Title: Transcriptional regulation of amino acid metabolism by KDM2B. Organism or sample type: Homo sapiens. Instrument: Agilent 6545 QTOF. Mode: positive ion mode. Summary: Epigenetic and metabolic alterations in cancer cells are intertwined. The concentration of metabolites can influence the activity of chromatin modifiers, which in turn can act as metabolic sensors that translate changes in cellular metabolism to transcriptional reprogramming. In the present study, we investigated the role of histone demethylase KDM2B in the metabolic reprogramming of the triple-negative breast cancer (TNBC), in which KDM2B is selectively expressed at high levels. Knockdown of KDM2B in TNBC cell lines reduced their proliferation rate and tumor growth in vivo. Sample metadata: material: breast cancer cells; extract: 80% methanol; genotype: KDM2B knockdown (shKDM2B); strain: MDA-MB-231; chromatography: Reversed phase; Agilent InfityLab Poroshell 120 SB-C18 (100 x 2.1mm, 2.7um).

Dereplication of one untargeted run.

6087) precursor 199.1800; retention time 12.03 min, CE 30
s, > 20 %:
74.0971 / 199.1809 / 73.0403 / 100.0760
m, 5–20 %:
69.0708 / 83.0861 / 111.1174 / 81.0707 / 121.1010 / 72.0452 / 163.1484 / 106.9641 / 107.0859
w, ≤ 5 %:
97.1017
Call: Fragments: 100.0760 C5H10NO+, 74.0971 C4H12N+, 73.0403 C2H5N2O+, 69.0708 C5H9+. Ion C11H23N2O+, likely [M+H]+ of C11H22N2O; structure open.
Structure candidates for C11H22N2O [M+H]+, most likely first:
  10% 3-cyclohexyl-1,1-diethylurea, CCN(CC)C(=O)NC1CCCCC1
  90% other

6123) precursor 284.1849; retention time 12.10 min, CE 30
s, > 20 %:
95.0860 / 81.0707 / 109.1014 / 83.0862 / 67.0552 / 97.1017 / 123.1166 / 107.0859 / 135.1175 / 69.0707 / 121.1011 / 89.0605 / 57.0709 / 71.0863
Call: Fragments: 95.0860 C7H11+, 81.0707 C6H9+. Ion C15H26NO4+, likely [M+NH4]+ of C15H22O4; structure open.

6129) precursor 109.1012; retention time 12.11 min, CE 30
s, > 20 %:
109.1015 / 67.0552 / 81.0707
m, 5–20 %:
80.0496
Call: Fragment formulas: 81.0707 C6H9+, 67.0552 C5H7+. Composition C8H13+; not identified further.

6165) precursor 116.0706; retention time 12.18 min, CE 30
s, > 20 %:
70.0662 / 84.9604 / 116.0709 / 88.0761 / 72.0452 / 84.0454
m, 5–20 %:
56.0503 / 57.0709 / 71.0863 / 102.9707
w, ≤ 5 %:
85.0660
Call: Composition C5H10NO2+; not identified further. May be an in-source fragment.

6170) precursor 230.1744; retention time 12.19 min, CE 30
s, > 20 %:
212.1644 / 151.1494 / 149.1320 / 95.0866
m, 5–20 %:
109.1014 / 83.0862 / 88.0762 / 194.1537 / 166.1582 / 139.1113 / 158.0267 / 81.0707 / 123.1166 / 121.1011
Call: Main product ions: 212.1644 C12H22NO2+, 151.1494 C11H19+, 109.1014 C8H13+, 95.0866 C7H11+. Composition C12H24NO3+; not identified further.

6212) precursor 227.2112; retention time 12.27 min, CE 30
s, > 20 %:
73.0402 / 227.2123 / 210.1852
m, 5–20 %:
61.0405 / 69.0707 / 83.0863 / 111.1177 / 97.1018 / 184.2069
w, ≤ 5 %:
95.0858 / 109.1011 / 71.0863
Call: Assigned ions: 210.1852 C13H24NO+, 111.1177 C8H15+, 97.1018 C7H13+, 83.0863 C6H11+, 73.0402 C2H5N2O+, 69.0707 C5H9+. Composition C13H27N2O+; not identified further.

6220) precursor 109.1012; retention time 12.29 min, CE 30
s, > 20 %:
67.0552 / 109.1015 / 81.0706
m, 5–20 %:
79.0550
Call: Fragment formulas: 81.0706 C6H9+, 67.0552 C5H7+. Composition C8H13+; not identified further.

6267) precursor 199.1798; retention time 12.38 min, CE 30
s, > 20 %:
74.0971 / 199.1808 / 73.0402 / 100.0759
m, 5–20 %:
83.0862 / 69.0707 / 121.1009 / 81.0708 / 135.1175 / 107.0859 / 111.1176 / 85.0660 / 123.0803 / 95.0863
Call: Main product ions: 100.0759 C5H10NO+, 74.0971 C4H12N+, 73.0402 C2H5N2O+. Ion C11H23N2O+, likely [M+H]+ of C11H22N2O; structure open.
Structure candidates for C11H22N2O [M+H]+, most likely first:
  10% 3-cyclohexyl-1,1-diethylurea, CCN(CC)C(=O)NC1CCCCC1
  90% other

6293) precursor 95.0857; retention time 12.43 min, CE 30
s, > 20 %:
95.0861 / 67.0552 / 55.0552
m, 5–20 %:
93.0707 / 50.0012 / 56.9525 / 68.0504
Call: Assigned ions: 67.0552 C5H7+, 55.0552 C4H7+. Composition C7H11+; not identified further.

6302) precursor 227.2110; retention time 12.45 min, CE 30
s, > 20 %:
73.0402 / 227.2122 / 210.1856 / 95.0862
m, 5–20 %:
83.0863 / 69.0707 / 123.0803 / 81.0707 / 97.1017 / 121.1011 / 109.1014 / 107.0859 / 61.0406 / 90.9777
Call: Main product ions: 210.1856 C13H24NO+, 95.0862 C7H11+, 73.0402 C2H5N2O+. Ion C13H27N2O+, likely [M+H]+ of C13H26N2O; structure open.

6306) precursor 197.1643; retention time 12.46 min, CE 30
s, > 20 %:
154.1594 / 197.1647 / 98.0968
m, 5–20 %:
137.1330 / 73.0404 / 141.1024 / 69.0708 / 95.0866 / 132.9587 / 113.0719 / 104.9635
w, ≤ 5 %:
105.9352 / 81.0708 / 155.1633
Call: Main product ions: 154.1594 C10H20N+, 137.1330 C10H17+, 98.0968 C6H12N+, 73.0404 C2H5N2O+. Ion C11H21N2O+, likely [M+H]+ of C11H20N2O; structure open.

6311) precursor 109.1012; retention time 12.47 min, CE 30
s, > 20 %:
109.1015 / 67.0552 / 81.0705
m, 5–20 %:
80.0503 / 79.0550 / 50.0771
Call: Composition C8H13+; not identified further.

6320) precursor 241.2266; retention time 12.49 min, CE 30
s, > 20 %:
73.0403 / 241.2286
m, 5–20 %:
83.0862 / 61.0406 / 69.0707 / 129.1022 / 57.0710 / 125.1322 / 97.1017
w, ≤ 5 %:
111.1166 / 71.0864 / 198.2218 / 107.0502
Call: Assigned ions: 129.1022 C6H13N2O+, 83.0862 C6H11+, 73.0403 C2H5N2O+, 69.0707 C5H9+. Ion C14H29N2O+, likely [M+H]+ of C14H28N2O; structure open.
Structure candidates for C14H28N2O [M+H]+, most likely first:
  8% 4-undecylimidazolidin-2-one, CCCCCCCCCCCC1CNC(=O)N1
  7% 5,5-dipentyl-1,3-diazinan-2-one, CCCCCC1(CCCCC)CNC(=O)NC1
  4% 4,5,6-tri(propan-2-yl)-1,3-diazepan-2-one, CC(C)C1CNC(=O)NC(C(C)C)C1C(C)C
  3% CCCCCC1(CCCCC)CCNC(=O)N1 (in silico)
  78% other

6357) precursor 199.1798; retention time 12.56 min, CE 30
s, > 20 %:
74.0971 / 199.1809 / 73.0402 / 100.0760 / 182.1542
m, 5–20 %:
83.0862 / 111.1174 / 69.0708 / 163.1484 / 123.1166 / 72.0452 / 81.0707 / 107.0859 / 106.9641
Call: Fragments: 182.1542 C11H20NO+, 100.0760 C5H10NO+, 74.0971 C4H12N+, 73.0402 C2H5N2O+. Ion C11H23N2O+, likely [M+H]+ of C11H22N2O; structure open.
Structure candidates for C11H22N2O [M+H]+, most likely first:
  10% 3-cyclohexyl-1,1-diethylurea, CCN(CC)C(=O)NC1CCCCC1
  90% other

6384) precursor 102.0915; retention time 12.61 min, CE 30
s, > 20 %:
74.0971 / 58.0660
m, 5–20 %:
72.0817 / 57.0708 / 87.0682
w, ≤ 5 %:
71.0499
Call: Composition C5H12NO+; not identified further.

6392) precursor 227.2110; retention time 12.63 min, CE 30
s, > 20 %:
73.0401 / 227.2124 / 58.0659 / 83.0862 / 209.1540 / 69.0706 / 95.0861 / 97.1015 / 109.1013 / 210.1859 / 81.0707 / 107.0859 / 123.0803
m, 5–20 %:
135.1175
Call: Fragment formulas: 73.0401 C2H5N2O+, 58.0659 C3H8N+. Ion C13H27N2O+, likely [M+H]+ of C13H26N2O; structure open.

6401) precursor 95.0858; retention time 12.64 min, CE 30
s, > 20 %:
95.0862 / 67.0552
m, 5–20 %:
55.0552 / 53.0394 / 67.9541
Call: Assigned ions: 67.0552 C5H7+, 55.0552 C4H7+, 53.0394 C4H5+. Composition C7H11+; not identified further.

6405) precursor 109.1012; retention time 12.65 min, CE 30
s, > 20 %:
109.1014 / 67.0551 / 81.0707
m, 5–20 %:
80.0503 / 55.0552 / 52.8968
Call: Fragment formulas: 81.0707 C6H9+, 67.0551 C5H7+. Composition C8H13+; not identified further.

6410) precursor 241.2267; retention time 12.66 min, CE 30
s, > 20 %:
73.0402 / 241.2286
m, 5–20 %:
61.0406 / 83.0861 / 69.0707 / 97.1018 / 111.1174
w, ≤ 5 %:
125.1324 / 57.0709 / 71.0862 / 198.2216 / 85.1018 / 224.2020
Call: Peaks explained: 125.1324 C9H17+, 111.1174 C8H15+, 97.1018 C7H13+, 83.0861 C6H11+, 73.0402 C2H5N2O+, 69.0707 C5H9+. Ion C14H29N2O+, likely [M+H]+ of C14H28N2O; structure open.
Structure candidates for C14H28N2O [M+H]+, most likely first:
  8% 4-undecylimidazolidin-2-one, CCCCCCCCCCCC1CNC(=O)N1
  7% 5,5-dipentyl-1,3-diazinan-2-one, CCCCCC1(CCCCC)CNC(=O)NC1
  4% 4,5,6-tri(propan-2-yl)-1,3-diazepan-2-one, CC(C)C1CNC(=O)NC(C(C)C)C1C(C)C
  3% CCCCCC1(CCCCC)CCNC(=O)N1 (in silico)
  78% other

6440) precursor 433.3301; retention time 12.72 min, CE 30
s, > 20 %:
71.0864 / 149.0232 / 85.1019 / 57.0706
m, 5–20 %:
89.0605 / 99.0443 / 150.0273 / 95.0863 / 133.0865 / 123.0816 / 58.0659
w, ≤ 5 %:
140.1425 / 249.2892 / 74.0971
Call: Peaks explained: 149.0232 C8H5O3+, 85.1019 C6H13+, 71.0864 C5H11+, 57.0706 C4H9+. Composition C27H45O4+; not identified further. Class: Benzene and substituted derivatives.

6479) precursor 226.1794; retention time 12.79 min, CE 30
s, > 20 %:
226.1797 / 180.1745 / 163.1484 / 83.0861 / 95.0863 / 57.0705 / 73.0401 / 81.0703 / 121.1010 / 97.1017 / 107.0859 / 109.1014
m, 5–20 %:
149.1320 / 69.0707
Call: Fragment formulas: 180.1745 C12H22N+, 163.1484 C12H19+, 95.0863 C7H11+, 83.0861 C6H11+, 81.0703 C6H9+, 57.0705 C4H9+. Composition C13H24NO2+; not identified further.

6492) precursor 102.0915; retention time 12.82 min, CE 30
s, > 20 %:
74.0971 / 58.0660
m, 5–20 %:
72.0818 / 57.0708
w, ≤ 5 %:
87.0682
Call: Fragment formulas: 74.0971 C4H12N+, 72.0818 C4H10N+, 58.0660 C3H8N+, 57.0708 C4H9+. Composition C5H12NO+; not identified further.

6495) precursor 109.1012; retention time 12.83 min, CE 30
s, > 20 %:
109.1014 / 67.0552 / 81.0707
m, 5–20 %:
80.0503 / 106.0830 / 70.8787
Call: Main product ions: 81.0707 C6H9+, 67.0552 C5H7+. Composition C8H13+; not identified further.

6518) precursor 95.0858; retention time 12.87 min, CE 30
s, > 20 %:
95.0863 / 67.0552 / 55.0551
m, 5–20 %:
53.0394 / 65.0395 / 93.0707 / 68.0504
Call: Assigned ions: 67.0552 C5H7+, 65.0395 C5H5+, 55.0551 C4H7+, 53.0394 C4H5+. Composition C7H11+; not identified further.

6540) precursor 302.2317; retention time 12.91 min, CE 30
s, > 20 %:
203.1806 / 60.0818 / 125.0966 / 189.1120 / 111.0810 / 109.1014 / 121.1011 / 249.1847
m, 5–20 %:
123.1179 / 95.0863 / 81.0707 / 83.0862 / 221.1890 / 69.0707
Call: Peaks explained: 203.1806 C15H23+, 189.1120 C9H17O4+, 125.0966 C8H13O+. Composition C16H32NO4+; not identified further.

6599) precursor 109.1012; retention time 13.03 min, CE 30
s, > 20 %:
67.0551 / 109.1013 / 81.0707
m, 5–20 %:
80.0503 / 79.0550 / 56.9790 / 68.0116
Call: Composition C8H13+; not identified further.

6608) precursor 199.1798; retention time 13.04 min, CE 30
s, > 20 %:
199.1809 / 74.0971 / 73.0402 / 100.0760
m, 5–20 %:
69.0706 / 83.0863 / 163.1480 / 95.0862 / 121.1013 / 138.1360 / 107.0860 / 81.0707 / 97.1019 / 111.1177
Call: Main product ions: 74.0971 C4H12N+, 73.0402 C2H5N2O+. Ion C11H23N2O+, likely [M+H]+ of C11H22N2O; structure open.
Structure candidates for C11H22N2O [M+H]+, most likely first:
  10% 3-cyclohexyl-1,1-diethylurea, CCN(CC)C(=O)NC1CCCCC1
  90% other

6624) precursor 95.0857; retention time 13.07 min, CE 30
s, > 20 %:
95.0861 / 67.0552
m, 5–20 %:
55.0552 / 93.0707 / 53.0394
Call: Fragments: 67.0552 C5H7+, 55.0552 C4H7+. Composition C7H11+; not identified further.

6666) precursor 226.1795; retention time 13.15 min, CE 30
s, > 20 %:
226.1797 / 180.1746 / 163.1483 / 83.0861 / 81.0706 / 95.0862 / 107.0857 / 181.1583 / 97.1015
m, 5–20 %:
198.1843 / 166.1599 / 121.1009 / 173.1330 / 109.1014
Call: Assigned ions: 180.1746 C12H22N+, 163.1483 C12H19+, 107.0857 C8H11+, 95.0862 C7H11+, 83.0861 C6H11+, 81.0706 C6H9+. Composition C13H24NO2+; not identified further.

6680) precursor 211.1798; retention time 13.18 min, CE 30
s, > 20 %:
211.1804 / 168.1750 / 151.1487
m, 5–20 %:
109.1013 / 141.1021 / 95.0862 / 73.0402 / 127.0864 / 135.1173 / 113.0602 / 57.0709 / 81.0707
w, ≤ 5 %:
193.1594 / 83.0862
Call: Main product ions: 168.1750 C11H22N+, 151.1487 C11H19+. Ion C12H23N2O+, likely [M+H]+ of C12H22N2O; structure open.
